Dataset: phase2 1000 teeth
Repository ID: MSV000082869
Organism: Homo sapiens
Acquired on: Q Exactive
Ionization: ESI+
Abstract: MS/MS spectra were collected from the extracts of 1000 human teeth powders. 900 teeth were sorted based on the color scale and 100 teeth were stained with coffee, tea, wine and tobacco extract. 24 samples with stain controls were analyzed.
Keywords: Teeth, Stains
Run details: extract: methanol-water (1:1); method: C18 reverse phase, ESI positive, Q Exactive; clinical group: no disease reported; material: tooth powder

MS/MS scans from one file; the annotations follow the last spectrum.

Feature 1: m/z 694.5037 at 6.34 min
ions = [(81.069, 13, "C6H9+"), (89.059, 20, "C4H9O2+"), (95.085, 14, "C7H11+"), (109.100, 6, "C8H13+"), (133.085, 12, "C6H13O3+"), (307.260, 100, "C20H35O2+")]
Feature 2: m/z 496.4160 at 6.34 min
ions = [(89.059, 100), (133.085, 76), (177.111, 19), (195.121, 4, "C8H19O5+"), (239.146, 5, "C10H23O6+"), (283.172, 64, "C12H27O7+"), (346.155, 6)]
Feature 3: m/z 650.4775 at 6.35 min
ions = [(81.069, 13, "C6H9+"), (89.059, 15), (95.085, 14, "C7H11+"), (109.100, 7, "C8H13+"), (133.085, 10), (307.260, 100, "C20H35O2+")]
Feature 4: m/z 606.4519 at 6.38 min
ions = [(81.069, 13, "C6H9+"), (89.059, 11), (95.085, 12, "C7H11+"), (109.100, 7, "C8H13+"), (133.085, 7), (307.260, 100, "C20H35O2+")]
Feature 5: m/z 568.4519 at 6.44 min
ions = [(81.069, 13, "C6H9+"), (84.080, 7, "C5H10N+"), (89.059, 7), (102.090, 33, "C5H12NO+"), (123.116, 32, "C9H15+"), (311.291, 57, "C20H39O2+"), (368.349, 100, "C23H46NO2+"), (394.364, 5, "C25H48NO2+ loss of C8H14O4"), (568.452, 49, "C33H62NO6+ (precursor)")]
Feature 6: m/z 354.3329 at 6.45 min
ions = [(81.069, 81, "C6H9+"), (83.085, 91, "C6H11+"), (95.085, 93, "C7H11+"), (97.100, 100, "C7H13+"), (109.100, 61, "C8H13+"), (111.116, 49, "C8H15+"), (121.100, 31, "C9H13+"), (123.116, 28, "C9H15+"), (301.286, 30, "C22H37+ loss of 2 H2O + NH3"), (319.296, 65, "C22H39O+ loss of H2O + NH3")]
Feature 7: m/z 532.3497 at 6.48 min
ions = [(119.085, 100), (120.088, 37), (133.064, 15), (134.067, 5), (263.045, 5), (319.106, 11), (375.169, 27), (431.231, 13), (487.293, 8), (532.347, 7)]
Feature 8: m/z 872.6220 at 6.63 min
ions = [(89.059, 21, "C4H9O2+"), (133.085, 14, "C6H13O3+"), (309.276, 100, "C20H37O2+")]
Feature 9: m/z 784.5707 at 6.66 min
ions = [(89.059, 17, "C4H9O2+"), (133.085, 12, "C6H13O3+"), (184.072, 4), (309.276, 100, "C20H37O2+")]
Feature 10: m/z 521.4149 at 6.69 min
ions = [(81.069, 87, "C6H9+"), (83.085, 57, "C6H11+"), (95.085, 89, "C7H11+"), (97.100, 75, "C7H13+"), (101.059, 100, "C5H9O2+"), (109.100, 63, "C8H13+"), (111.043, 77, "C6H7O2+"), (129.053, 77, "C6H9O3+"), (503.405, 61, "C32H55O4+ loss of H2O"), (521.419, 72, "C32H57O5+ (precursor)")]
Feature 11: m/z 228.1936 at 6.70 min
ions = [(81.069, 38, "C6H9+ loss of C7H17NO2"), (83.085, 36, "C6H11+ loss of C7H15NO2"), (95.085, 100, "C7H11+ loss of C6H15NO2"), (97.100, 29, "C7H13+ loss of C6H13NO2"), (109.100, 67, "C8H13+ loss of C5H13NO2"), (119.085, 21, "C9H11+ loss of C4H15NO2"), (133.100, 25, "C10H13+ loss of C3H13NO2"), (175.147, 87, "C13H19+ loss of 2 H2O + NH3"), (193.157, 35, "C13H21O+ loss of H2O + NH3"), (228.194, 16, "C13H26NO2+ (precursor)")]
Feature 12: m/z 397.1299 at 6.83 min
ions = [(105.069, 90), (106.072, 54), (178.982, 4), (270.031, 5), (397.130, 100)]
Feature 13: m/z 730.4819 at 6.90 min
ions = [(83.048, 20, "C5H7O+"), (163.110, 38, "C11H15O+"), (219.173, 25, "C15H23O+"), (323.146, 100, "C17H23O6+"), (379.208, 66, "C21H31O6+"), (415.171, 26, "C23H27O7+"), (471.191, 41), (489.208, 20, "C26H33O9+"), (527.249, 18), (583.320, 20)]
Feature 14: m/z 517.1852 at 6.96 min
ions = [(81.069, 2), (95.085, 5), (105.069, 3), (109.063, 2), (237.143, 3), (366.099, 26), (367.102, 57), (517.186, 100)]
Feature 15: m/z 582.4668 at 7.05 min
ions = [(81.069, 12, "C6H9+"), (84.080, 6, "C5H10N+"), (102.090, 29, "C5H12NO+"), (115.038, 6, "C5H7O3+"), (123.116, 25, "C9H15+"), (311.291, 52, "C20H39O2+"), (368.349, 100, "C23H46NO2+"), (394.363, 4, "C25H48NO2+ loss of C9H16O4"), (582.468, 41, "C34H64NO6+ (precursor)")]
Feature 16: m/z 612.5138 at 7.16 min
ions = [(81.069, 98, "C6H9+"), (95.085, 100, "C7H11+"), (97.100, 43, "C7H13+"), (109.100, 45, "C8H13+"), (121.100, 48, "C9H13+"), (279.229, 87, "C18H31O2+"), (391.354, 53, "C26H47O2+"), (435.343, 38), (559.467, 79, "C36H63O4+ loss of 2 H2O + NH3"), (577.477, 51, "C36H65O5+ loss of H2O + NH3")]
Feature 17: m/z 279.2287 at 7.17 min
ions = [(81.069, 98, "C6H9+ loss of C12H22O2"), (93.069, 13, "C7H9+ loss of C11H22O2"), (95.085, 100, "C7H11+ loss of C11H20O2"), (107.085, 15, "C8H11+ loss of C10H20O2"), (109.100, 36, "C8H13+ loss of C10H18O2"), (121.100, 15, "C9H13+ loss of C9H18O2"), (123.116, 23, "C9H15+ loss of C9H16O2"), (137.131, 20, "C10H17+ loss of C8H14O2"), (219.055, 19), (279.229, 64, "C18H31O2+ (precursor)")]
Feature 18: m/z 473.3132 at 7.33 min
ions = [(249.065, 24, "C13H14O3P+"), (305.127, 45, "C17H22O3P+ loss of C12H24"), (361.190, 100, "C21H30O3P+ loss of C8H16"), (417.251, 31, "C25H38O3P+ loss of C4H8"), (473.315, 6, "C29H46O3P+ (precursor)")]
Feature 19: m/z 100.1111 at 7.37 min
ions = [(82.065, 6), (83.060, 5), (83.085, 32, "C6H11+ loss of NH3"), (100.111, 100, "C6H14N+ (precursor)")]
Feature 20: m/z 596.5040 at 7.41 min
ions = [(83.085, 5, "C6H11+"), (85.101, 17, "C6H13+"), (89.059, 100), (97.100, 7, "C7H13+"), (111.116, 5, "C8H15+"), (117.090, 5, "C6H13O2+"), (133.085, 56), (177.111, 17), (327.199, 8, "C14H31O8+"), (579.478, 10, "C32H67O8+ loss of NH3")]

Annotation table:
1 (694.5037): Ion C36H72NO11+, likely [M+NH4]+ of C36H68O11; structure open. Likely class: Fatty Acyls.
Possible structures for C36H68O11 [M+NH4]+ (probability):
- CCCCCC=CCC=CCCCCCCCC(=O)OCCOCCOCCOCCOCCOCCOCCOCCOCCO (in silico) 22%
- none of these 78%
2 (496.4160): Ion C26H58NO7+, likely [M+NH4]+ of C26H54O7; structure open. Likely class: Organooxygen compounds.
Possible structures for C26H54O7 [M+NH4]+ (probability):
- 3,6,9,12,15,18-Hexaoxadotriacontan-1-ol, CCCCCCCCCCCCCCOCCOCCOCCOCCOCCOCCO 30%
- CCCCCCCCCCCCC(C)OCCOCCOCCOCCOCCOCCO (in silico) 7%
- none of these 63%
3 (650.4775): Ion C34H68NO10+, likely [M+NH4]+ of C34H64O10; structure open. Likely class: Fatty Acyls.
Possible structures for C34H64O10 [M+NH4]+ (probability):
- CCCCCC=CCC=CCCCCCCCC(=O)OCCOCCOCCOCCOCCOCCOCCOCCO (in silico) 19%
- none of these 81%
4 (606.4519): Ion C32H64NO9+, likely [M+NH4]+ of C32H60O9; structure open. Likely class: Fatty Acyls.
Possible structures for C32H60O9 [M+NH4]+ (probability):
- CCCCCC=CCC=CCCCCCCCC(=O)OCCOCCOCCOCCOCCOCCOCCO (in silico) 18%
- none of these 82%
5 (568.4519): The ion is C33H62NO6+. Likely class: Fatty Acyls.
6 (354.3329): The ion is C22H44NO2+.
7 (532.3497): Unknown.
8 (872.6220): Ion C44H90NO15+, likely [M+NH4]+ of C44H86O15; structure open.
Possible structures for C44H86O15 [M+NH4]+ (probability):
- CCCCCCCCC=CCCCCCCCC(=O)OCCOCCOCCOCCOCCOCCOCCOCCOCCOCCOCCOCCOCCO (in silico) 20%
- none of these 80%
9 (784.5707): Ion C40H82NO13+, likely [M+NH4]+ of C40H78O13; structure open.
Possible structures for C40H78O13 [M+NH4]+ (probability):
- CCCCCCCCC=CCCCCCCCC(=O)OCCOCCOCCOCCOCCOCCOCCOCCOCCOCCOCCO (in silico) 20%
- none of these 80%
10 (521.4149): Best ion formula, uncertain: C32H57O5+.
11 (228.1936): The ion is C13H26NO2+. Likely class: Fatty Acyls.
12 (397.1299): Not annotated.
13 (730.4819): Ion C42H68NO9+, likely [M+NH4]+ of C42H64O9; structure open. Likely class: Benzene and substituted derivatives.
Possible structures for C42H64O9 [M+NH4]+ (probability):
- CCC(=O)OCC(CO)(COC(=O)CCc1cc(C(C)(C)C)c(O)c(C(C)(C)C)c1)COC(=O)CCc1cc(C(C)(C)C)c(O)c(C(C)(C)C)c1 (in silico) 12%
- CC(C)(C)c1cc(CCC(=O)OCC(CO)(COCC2CO2)COC(=O)CCc2cc(C(C)(C)C)c(O)c(C(C)(C)C)c2)cc(C(C)(C)C)c1O (in silico) 8%
- none of these 80%
14 (517.1852): No confident match or formula.
15 (582.4668): The ion is C34H64NO6+.
16 (612.5138): Ion C36H70NO6+, likely [M+NH4]+ of C36H66O6; structure open.
17 (279.2287): The ion is C18H31O2+. Likely class: Fatty Acyls. Possibly an in-source product of 16.
18 (473.3132): Ion C29H46O3P+, likely [M+H]+ of C29H45O3P; structure open. Likely class: Benzene and substituted derivatives.
Possible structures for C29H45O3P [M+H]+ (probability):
- CC(C)(C)c1ccc(OP(C)(=O)Oc2ccc(C(C)(C)C)cc2C(C)(C)C)c(C(C)(C)C)c1 25%
- bis(2,4-ditert-butylphenyl) methyl phosphite, COP(Oc1ccc(C(C)(C)C)cc1C(C)(C)C)Oc1ccc(C(C)(C)C)cc1C(C)(C)C 14%
- Cc1cc(C(C)(C)C)c(OP(O)Oc2ccc(C(C)(C)C)cc2C(C)(C)C)c(C(C)(C)C)c1 11%
- none of these 50%
19 (100.1111): The ion is C6H14N+.
20 (596.5040): Ion C32H70NO8+, likely [M+NH4]+ of C32H66O8; structure open. Likely class: Organooxygen compounds.
Possible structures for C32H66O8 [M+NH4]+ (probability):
- CCCCCCCCCCCCCCCCCCOCCOCCOCCOCCOCCOCCOCCO 51%
- none of these 49%
